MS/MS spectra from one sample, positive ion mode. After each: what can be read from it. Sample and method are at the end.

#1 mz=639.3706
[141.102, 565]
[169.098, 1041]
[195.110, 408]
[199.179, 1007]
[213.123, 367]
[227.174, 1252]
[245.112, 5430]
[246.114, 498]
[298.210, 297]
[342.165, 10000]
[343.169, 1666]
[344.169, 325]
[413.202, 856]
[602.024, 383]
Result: Likely formula C30H50N6O9 ([M+H]+, ion C30H51N6O9+). Class: Polypeptides. RT 169 s.
Fragment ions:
- 141.102 C7H13N2O+
- 169.098 C8H13N2O2+
- 245.112 C8H15N5O4+•
- 413.202 C18H29N4O7+

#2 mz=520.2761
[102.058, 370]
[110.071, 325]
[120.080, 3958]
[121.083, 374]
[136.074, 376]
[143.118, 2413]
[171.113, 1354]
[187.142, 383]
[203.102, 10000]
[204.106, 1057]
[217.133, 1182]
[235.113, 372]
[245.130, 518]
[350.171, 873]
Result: Likely formula C25H37N5O7 ([M+H]+, ion C25H38N5O7+). Class: Polypeptides. RT 172 s.
Fragment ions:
- 120.080 C8H10N+
- 143.118 C7H15N2O+
- 171.113 C8H15N2O2+
- 203.102 C8H15N2O4+
- 217.133 C11H15N5+•
- 350.171 C17H24N3O5+

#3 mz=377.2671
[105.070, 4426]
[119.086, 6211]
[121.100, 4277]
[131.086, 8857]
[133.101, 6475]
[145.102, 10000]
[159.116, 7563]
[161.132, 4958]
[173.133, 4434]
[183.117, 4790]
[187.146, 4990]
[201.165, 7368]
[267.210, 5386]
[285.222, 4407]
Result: Likely formula C23H36O4 ([M+H]+, ion C23H37O4+). RT 395 s.
Fragment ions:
- 105.070 C8H9+
- 119.086 C9H11+
- 131.086 C10H11+
- 133.101 C10H13+
- 145.102 C11H13+
- 161.132 C12H17+
- 173.133 C13H17+
- 183.117 C14H15+
- 201.165 C15H21+
- 267.210 C20H27+
- 285.222 C20H29O+

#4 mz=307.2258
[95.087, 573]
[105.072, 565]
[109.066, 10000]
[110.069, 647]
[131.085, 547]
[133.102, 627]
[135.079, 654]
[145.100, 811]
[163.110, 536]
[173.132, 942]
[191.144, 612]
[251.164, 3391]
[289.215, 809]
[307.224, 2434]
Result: Composition C19H31O3+; not identified further. RT 407 s.
Fragment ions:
- 109.066 C7H9O+
- 131.085 C10H11+
- 173.132 C13H17+
- 191.144 C13H19O+
- 251.164 C15H23O3+
- 289.215 C19H29O2+
- 307.224 C19H31O3+ precursor

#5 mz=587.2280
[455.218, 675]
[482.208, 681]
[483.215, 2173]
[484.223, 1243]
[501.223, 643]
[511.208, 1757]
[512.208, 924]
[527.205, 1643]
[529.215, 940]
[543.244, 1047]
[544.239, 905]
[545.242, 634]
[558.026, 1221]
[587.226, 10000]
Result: Level 4: C27H30F3N8O2P | [M+H]+. RT 460 s.
Fragment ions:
- 529.215 C25H30F2N7O2P+•
- 587.226 C27H31F3N8O2P+ precursor

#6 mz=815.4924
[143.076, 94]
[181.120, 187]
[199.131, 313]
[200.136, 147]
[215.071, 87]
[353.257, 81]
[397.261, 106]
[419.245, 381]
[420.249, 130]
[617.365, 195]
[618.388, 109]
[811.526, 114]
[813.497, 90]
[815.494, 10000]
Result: Composition C44H72NaO12+; not identified further. Class: Macrolides and analogues. RT 522 s.
Fragment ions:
- 181.120 C9H18NaO2+
- 199.131 C9H20NaO3+
- 215.071 C13H11O3+
- 419.245 C24H35O6+
- 617.365 C33H54NaO9+
- 815.494 C44H72NaO12+ precursor

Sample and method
Species named by the depositors: Coral
Instrument: Q Exactive
Dataset: Coral Organelles
Keywords: Coral, non-targted metabolomics
Repository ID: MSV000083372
